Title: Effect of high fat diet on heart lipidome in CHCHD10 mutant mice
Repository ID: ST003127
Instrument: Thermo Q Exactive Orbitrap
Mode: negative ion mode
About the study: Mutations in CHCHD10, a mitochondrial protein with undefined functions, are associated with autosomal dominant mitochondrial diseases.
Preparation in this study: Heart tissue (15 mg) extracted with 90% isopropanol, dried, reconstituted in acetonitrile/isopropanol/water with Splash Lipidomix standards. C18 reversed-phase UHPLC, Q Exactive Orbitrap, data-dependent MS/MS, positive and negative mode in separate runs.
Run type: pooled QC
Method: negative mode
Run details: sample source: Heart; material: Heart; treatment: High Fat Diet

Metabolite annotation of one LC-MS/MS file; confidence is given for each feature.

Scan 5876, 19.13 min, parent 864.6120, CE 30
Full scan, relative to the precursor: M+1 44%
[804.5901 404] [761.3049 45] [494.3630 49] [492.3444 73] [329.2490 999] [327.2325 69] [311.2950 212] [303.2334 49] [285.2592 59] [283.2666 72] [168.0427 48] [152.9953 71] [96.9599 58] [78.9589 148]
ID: Ion C49H87NO9P-, likely [M+HCOO]- of C48H86NO7P; structure open. Class: Glycerophospholipids. Estimated probability 0.92.
Peak assignments: 804.5901: C47H83NO7P- loss of C2H4O2; 494.3630: C32H48NO3-; 492.3444: C25H51NO6P-; 329.2490: C22H33O2-; 327.2325: C22H31O2-; 311.2950: C20H39O2-; 303.2334: C20H31O2-; 285.2592: C21H33-; 168.0427: C4H11NO4P-; 152.9953: C3H6O5P-; 78.9589: O3P-

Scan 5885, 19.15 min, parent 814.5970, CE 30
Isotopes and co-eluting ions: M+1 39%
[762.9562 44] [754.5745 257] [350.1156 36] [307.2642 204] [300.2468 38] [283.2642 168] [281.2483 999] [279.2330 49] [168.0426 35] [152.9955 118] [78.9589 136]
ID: Ion C45H85NO9P-, likely [M+HCOO]- of C44H84NO7P; structure open. Class: Glycerophospholipids. Estimated probability 0.95.
Peak assignments: 754.5745: C43H81NO7P- loss of C2H4O2; 307.2642: C20H35O2-; 283.2642: C18H35O2-; 281.2483: C18H33O2-; 279.2330: C18H31O2-; 152.9955: C3H6O5P-; 78.9589: O3P-

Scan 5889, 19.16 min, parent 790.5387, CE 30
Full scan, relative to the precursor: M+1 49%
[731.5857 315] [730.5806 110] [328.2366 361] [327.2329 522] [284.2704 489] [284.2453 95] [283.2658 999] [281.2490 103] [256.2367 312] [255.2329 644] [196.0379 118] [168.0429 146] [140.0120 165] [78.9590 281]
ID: PE 18:0_22:6, C45H78NO8P, [M-H]-; phosphatidylethanolamine by its class-specific fragments.
Peak assignments: 327.2329: C22H31O2-; 281.2490: C18H33O2-; 255.2329: C16H31O2-; 196.0379: C5H11NO5P-; 168.0429: C4H11NO4P-; 140.0120: C2H7NO4P-; 78.9590: O3P-

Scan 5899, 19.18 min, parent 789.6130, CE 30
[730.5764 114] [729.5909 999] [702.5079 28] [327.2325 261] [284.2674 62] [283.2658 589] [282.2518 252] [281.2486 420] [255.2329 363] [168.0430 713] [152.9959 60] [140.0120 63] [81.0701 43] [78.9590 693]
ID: sphingomyelin; SM 37:1;O2; C42H85N2O6P; [M+HCOO]-.
Peak assignments: 730.5764: C41H81NO7P- loss of C2H5NO; 729.5909: C41H82N2O6P- loss of C2H4O2; 327.2325: C22H31O2-; 281.2486: C18H33O2-; 255.2329: C16H31O2-; 168.0430: C4H11NO4P-; 152.9959: C3H6O5P-; 140.0120: C2H7NO4P-; 81.0701: C6H9-; 78.9590: O3P-

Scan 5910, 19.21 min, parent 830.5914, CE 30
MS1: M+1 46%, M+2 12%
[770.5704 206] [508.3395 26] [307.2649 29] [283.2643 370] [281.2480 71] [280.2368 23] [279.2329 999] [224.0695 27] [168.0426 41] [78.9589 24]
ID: Level 3: PC 18:0_18:2 | C44H84NO8P | [M+HCOO]-.
Peak assignments: 770.5704: C43H81NO8P- loss of C2H4O2; 283.2643: C18H35O2-; 281.2480: C18H33O2-; 279.2329: C18H31O2-; 168.0426: C4H11NO4P-

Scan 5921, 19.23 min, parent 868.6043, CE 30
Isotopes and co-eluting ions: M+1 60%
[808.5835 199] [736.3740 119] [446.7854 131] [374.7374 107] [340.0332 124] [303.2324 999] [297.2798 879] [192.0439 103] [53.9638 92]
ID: Level 3: PC 19:0_20:4 | C47H86NO8P | [M+HCOO]-. Chain lengths come from the fragments; sn-positions and double-bond positions are open.
Peak assignments: 303.2324: C20H31O2-; 297.2798: C19H37O2-; 192.0439: C6H11NO4P-

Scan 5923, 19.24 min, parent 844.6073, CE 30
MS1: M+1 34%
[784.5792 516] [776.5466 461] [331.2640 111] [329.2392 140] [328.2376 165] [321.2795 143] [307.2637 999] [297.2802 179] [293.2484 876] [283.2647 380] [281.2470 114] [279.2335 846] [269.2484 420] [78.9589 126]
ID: Tentative composition C46H87NO10P-.
Peak assignments: 776.5466: C41H79NO10P- loss of C5H8; 331.2640: C22H35O2-; 321.2795: C21H37O2-; 307.2637: C20H35O2-; 297.2802: C19H37O2-; 293.2484: C19H33O2-; 283.2647: C18H35O2-; 279.2335: C18H31O2-; 269.2484: C17H33O2-; 78.9589: O3P-

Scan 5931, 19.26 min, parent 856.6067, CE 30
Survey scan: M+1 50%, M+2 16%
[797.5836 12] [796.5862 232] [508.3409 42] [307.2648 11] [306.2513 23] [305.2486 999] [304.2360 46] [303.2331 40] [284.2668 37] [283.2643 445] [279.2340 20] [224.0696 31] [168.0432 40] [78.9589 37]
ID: PC 18:0_20:3, C46H86NO8P, [M+HCOO]-; phosphatidylcholine by its class-specific fragments.
Peak assignments: 796.5862: C45H83NO8P- loss of C2H4O2; 508.3409: C25H51NO7P-; 305.2486: C20H33O2-; 303.2331: C20H31O2-; 283.2643: C18H35O2-

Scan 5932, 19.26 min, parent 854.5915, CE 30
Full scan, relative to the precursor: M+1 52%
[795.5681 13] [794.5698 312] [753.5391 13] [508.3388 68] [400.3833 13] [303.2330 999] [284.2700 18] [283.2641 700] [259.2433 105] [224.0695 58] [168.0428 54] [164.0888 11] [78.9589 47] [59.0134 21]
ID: Head-group and chain ions give phosphatidylcholine: PC 18:0_20:4, C46H84NO8P, [M+HCOO]-.
Peak assignments: 794.5698: C45H81NO8P- loss of C2H4O2; 303.2330: C20H31O2-; 283.2641: C18H35O2-; 259.2433: C19H31-; 224.0695: C7H15NO5P-; 168.0428: C4H11NO4P-; 78.9589: O3P-

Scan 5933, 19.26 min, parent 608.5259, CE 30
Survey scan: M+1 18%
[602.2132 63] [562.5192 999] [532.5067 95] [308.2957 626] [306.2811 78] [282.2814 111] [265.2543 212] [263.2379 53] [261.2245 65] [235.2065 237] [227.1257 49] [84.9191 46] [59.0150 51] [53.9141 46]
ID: Ion formula C37H70NO5-; adduct and structure open. Class: Fatty Acyls. Estimated probability 1.00.
Peak assignments: 562.5192: C36H68NO3- loss of CH2O2; 308.2957: C20H38NO-; 306.2811: C20H36NO-; 265.2543: C18H33O-; 263.2379: C18H31O-; 235.2065: C16H27O-

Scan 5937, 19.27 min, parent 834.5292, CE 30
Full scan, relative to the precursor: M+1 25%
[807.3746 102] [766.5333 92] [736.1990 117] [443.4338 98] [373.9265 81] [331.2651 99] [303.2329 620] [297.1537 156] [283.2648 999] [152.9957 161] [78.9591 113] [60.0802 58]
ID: Lipid PS 40:6 (C46H78NO10P, [M-H]-); chains and positions are not fixed. Estimated probability 0.92.
Peak assignments: 331.2651: C22H35O2-; 303.2329: C20H31O2-; 283.2648: C18H35O2-; 152.9957: C3H6O5P-; 78.9591: O3P-

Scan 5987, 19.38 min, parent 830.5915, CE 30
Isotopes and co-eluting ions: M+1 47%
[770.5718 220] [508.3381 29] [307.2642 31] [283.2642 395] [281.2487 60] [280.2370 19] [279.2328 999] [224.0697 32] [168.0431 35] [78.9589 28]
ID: Fragments are those of a phosphatidylcholine. Mass fits PC 18:0_18:2, C44H84NO8P, as [M+HCOO]-.
Peak assignments: 770.5718: C43H81NO8P- loss of C2H4O2; 283.2642: C18H35O2-; 281.2487: C18H33O2-; 279.2328: C18H31O2-

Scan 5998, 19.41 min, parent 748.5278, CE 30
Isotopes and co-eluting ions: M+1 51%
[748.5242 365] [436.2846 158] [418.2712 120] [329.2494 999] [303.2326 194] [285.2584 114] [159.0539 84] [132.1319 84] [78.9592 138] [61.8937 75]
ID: Ion C43H75NO7P-, likely [M-H]- of C43H76NO7P; structure open. Class: Glycerophospholipids. Estimated probability 0.97.
Peak assignments: 748.5242: C43H75NO7P- precursor; 329.2494: C22H33O2-; 303.2326: C20H31O2-; 285.2584: C21H33-; 78.9592: O3P-

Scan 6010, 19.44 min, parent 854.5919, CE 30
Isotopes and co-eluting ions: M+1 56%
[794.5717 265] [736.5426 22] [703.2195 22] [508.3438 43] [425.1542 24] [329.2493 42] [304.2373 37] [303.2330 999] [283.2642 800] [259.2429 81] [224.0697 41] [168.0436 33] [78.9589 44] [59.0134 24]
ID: [M+HCOO]- of PC 18:0_20:4, C46H84NO8P (rule-based lipid annotation).
Peak assignments: 794.5717: C45H81NO8P- loss of C2H4O2; 329.2493: C22H33O2-; 303.2330: C20H31O2-; 283.2642: C18H35O2-; 259.2429: C19H31-; 224.0697: C7H15NO5P-; 78.9589: O3P-

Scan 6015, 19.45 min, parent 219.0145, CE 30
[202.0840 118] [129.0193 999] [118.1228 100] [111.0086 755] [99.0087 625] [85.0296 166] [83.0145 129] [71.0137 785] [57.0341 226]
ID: Ion formula C7H7O8-; adduct and structure open. Estimated probability 0.99.
Peak assignments: 129.0193: C5H5O4- loss of C2H2O4; 111.0086: C5H3O3- loss of C2H4O5; 99.0087: C4H3O3- loss of C3H4O5; 85.0296: C4H5O2- loss of C3H2O6; 83.0145: C4H3O2- loss of C3H4O6; 71.0137: C3H3O2- loss of C4H4O6; 57.0341: C3H5O- loss of C4H2O7

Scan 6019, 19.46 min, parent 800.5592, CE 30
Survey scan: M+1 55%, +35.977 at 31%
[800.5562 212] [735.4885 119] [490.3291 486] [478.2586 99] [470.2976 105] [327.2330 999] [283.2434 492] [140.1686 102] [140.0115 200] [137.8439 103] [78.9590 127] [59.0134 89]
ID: Ion C47H79NO7P-, likely [M-H]- of C47H80NO7P; structure open. Class: Glycerophospholipids. Estimated probability 0.95.
Peak assignments: 800.5562: C47H79NO7P- precursor; 490.3291: C25H49NO6P-; 327.2330: C22H31O2-; 283.2434: C21H31-; 140.0115: C2H7NO4P-; 78.9590: O3P-; 59.0134: C2H3O2-

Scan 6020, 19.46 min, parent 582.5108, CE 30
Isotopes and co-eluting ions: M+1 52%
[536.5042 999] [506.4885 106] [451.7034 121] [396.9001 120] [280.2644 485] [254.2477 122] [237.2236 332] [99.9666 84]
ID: Ion formula C35H68NO5-; adduct and structure open. Class: Sphingolipids. Estimated probability 1.00.
Peak assignments: 536.5042: C34H66NO3- loss of CH2O2; 280.2644: C18H34NO-

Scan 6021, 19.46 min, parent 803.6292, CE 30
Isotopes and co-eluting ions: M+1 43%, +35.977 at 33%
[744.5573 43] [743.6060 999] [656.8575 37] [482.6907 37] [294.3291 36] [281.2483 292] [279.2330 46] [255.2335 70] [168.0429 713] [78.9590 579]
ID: sphingomyelin; SM 38:1;O2; C43H87N2O6P; [M+HCOO]-. Sum composition; the individual chains are not resolved.
Peak assignments: 743.6060: C42H84N2O6P- loss of C2H4O2; 281.2483: C18H33O2-; 279.2330: C18H31O2-; 255.2335: C16H31O2-; 168.0429: C4H11NO4P-; 78.9590: O3P-

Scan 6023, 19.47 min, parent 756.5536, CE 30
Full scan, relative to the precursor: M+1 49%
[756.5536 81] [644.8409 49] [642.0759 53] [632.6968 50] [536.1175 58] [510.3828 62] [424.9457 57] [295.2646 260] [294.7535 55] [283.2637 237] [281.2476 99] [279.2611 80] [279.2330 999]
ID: Tentative composition C42H79NO8P-.
Peak assignments: 756.5536: C42H79NO8P- precursor; 295.2646: C19H35O2-; 283.2637: C18H35O2-; 281.2476: C18H33O2-; 279.2330: C18H31O2-

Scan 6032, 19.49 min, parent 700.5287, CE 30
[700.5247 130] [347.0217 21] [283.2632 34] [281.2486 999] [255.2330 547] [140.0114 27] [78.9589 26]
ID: Ion C39H75NO7P-, likely [M-H]- of C39H76NO7P; structure open. Class: Glycerophospholipids. Estimated probability 0.99.
Peak assignments: 700.5247: C39H75NO7P- precursor; 281.2486: C18H33O2-; 255.2330: C16H31O2-

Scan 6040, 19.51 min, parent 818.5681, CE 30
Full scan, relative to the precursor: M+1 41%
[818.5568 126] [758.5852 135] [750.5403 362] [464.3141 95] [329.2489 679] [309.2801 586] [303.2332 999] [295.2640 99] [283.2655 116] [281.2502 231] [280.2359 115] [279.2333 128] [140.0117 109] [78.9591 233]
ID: Level 3: PE 20:1_22:5 | C47H82NO8P | [M-H]-.
Peak assignments: 464.3141: C23H47NO6P-; 329.2489: C22H33O2-; 309.2801: C20H37O2-; 303.2332: C20H31O2-; 295.2640: C19H35O2-; 279.2333: C18H31O2-; 140.0117: C2H7NO4P-; 78.9591: O3P-

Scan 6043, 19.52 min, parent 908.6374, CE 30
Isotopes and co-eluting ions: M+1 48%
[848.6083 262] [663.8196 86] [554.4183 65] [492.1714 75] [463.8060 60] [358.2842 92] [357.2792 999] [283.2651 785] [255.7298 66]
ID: Ion C51H91NO10P-, likely [M+HCOO]- of C50H90NO8P; structure open. Class: Glycerophospholipids. Estimated probability 0.96.
Peak assignments: 554.4183: C28H61NO7P-; 357.2792: C24H37O2-; 283.2651: C18H35O2-

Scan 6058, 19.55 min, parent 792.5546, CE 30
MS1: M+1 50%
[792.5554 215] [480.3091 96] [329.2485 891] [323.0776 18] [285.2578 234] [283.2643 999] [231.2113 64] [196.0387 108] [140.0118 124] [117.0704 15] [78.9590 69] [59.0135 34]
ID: PE 18:0_22:5, C45H80NO8P, [M-H]-; phosphatidylethanolamine by its class-specific fragments. Chain lengths come from the fragments; sn-positions and double-bond positions are open.
Peak assignments: 792.5554: C45H79NO8P- precursor; 480.3091: C23H47NO7P-; 329.2485: C22H33O2-; 285.2578: C21H33-; 283.2643: C18H35O2-; 231.2113: C17H27-; 196.0387: C5H11NO5P-; 140.0118: C2H7NO4P-; 78.9590: O3P-

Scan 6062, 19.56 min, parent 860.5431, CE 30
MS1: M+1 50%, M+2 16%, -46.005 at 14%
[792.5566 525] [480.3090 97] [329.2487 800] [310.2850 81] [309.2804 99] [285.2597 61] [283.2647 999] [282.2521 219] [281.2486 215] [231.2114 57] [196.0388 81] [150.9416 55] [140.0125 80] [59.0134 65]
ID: Ion formula C46H80NNaO10P-; adduct and structure open. Class: Glycerophospholipids. Another ion of the same compound would help confirm this. Estimated probability 0.92.
Peak assignments: 792.5566: C45H79NO8P- loss of CHNaO2; 329.2487: C22H33O2-; 309.2804: C20H37O2-; 285.2597: C21H33-; 283.2647: C18H35O2-; 281.2486: C18H33O2-; 231.2114: C17H27-; 59.0134: C2H3O2-

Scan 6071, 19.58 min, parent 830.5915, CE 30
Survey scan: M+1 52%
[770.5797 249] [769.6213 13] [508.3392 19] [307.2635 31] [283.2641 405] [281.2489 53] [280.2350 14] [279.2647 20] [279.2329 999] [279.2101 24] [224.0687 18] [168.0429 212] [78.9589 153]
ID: Ion C45H85NO10P-, likely [M+HCOO]- of C44H84NO8P; structure open. Class: Glycerophospholipids. Estimated probability 1.00.
Peak assignments: 283.2641: C18H35O2-; 281.2489: C18H33O2-; 279.2329: C18H31O2-; 168.0429: C4H11NO4P-; 78.9589: O3P-

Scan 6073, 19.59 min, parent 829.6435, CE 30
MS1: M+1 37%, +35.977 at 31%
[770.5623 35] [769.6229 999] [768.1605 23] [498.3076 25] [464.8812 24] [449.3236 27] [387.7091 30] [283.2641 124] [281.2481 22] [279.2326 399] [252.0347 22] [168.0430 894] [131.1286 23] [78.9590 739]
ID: SM 40:2;O2, C45H89N2O6P, [M+HCOO]-; sphingomyelin by its class-specific fragments.
Peak assignments: 769.6229: C44H86N2O6P- loss of C2H4O2; 283.2641: C18H35O2-; 279.2326: C18H31O2-; 168.0430: C4H11NO4P-; 78.9590: O3P-

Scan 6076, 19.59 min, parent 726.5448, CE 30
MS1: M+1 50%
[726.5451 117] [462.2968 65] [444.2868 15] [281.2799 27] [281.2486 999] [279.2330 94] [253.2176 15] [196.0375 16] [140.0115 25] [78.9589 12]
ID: Lipid PE O-36:3 (C41H78NO7P, [M-H]-); chains and positions are not fixed. Estimated probability 0.97.
Peak assignments: 726.5451: C41H77NO7P- precursor; 281.2486: C18H33O2-; 279.2330: C18H31O2-

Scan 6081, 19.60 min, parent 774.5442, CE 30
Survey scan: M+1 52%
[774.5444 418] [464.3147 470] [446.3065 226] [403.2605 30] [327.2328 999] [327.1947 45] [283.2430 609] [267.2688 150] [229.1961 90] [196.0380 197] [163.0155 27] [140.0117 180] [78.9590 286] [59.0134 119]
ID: Ion formula C45H77NO7P-; adduct and structure open. Class: Glycerophospholipids. Estimated probability 1.00.
Peak assignments: 774.5444: C45H77NO7P- precursor; 464.3147: C23H47NO6P-; 327.2328: C22H31O2-; 327.1947: C14H32O6P-; 283.2430: C21H31-; 267.2688: C18H35O-; 229.1961: C17H25-; 196.0380: C5H11NO5P-; 140.0117: C2H7NO4P-; 78.9590: O3P-; 59.0134: C2H3O2-

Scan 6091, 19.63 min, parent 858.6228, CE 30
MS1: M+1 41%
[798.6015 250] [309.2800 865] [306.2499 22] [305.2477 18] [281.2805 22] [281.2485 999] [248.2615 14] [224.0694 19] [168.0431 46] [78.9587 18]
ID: Head-group and chain ions give phosphatidylcholine: PC 18:1_20:1, C46H88NO8P, [M+HCOO]-.
Peak assignments: 798.6015: C45H85NO8P- loss of C2H4O2; 309.2800: C20H37O2-; 281.2485: C18H33O2-; 168.0431: C4H11NO4P-

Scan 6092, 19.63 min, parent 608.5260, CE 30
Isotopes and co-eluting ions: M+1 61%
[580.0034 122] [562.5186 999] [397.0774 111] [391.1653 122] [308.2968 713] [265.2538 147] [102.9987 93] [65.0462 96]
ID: Ion formula C37H70NO5-; adduct and structure open. Class: Fatty Acyls. Estimated probability 1.00.
Peak assignments: 562.5186: C36H68NO3- loss of CH2O2; 308.2968: C20H38NO-; 265.2538: C18H33O-

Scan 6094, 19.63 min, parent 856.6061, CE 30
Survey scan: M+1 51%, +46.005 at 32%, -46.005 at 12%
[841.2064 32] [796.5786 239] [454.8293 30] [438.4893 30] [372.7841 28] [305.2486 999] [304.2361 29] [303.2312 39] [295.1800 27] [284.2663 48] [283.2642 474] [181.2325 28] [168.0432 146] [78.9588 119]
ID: Ion formula C47H87NO10P-; adduct and structure open. Class: Glycerophospholipids. Estimated probability 1.00.
Peak assignments: 305.2486: C20H33O2-; 283.2642: C18H35O2-; 168.0432: C4H11NO4P-; 78.9588: O3P-

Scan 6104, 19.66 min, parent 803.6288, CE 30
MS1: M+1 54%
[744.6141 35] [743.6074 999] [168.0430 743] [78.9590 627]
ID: Lipid SM 38:1;O2 (C43H87N2O6P, [M+HCOO]-); chains and positions are not fixed. Estimated probability 0.90.
Peak assignments: 743.6074: C42H84N2O6P- loss of C2H4O2; 168.0430: C4H11NO4P-; 78.9590: O3P-

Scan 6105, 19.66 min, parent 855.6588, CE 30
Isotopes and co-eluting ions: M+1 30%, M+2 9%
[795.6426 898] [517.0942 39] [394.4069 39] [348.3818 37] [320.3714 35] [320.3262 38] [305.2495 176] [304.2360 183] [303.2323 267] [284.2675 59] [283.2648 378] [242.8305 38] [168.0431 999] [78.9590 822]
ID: sphingomyelin; SM 42:3;O2; C47H91N2O6P; [M+HCOO]-.
Peak assignments: 305.2495: C20H33O2-; 303.2323: C20H31O2-; 283.2648: C18H35O2-; 168.0431: C4H11NO4P-; 78.9590: O3P-
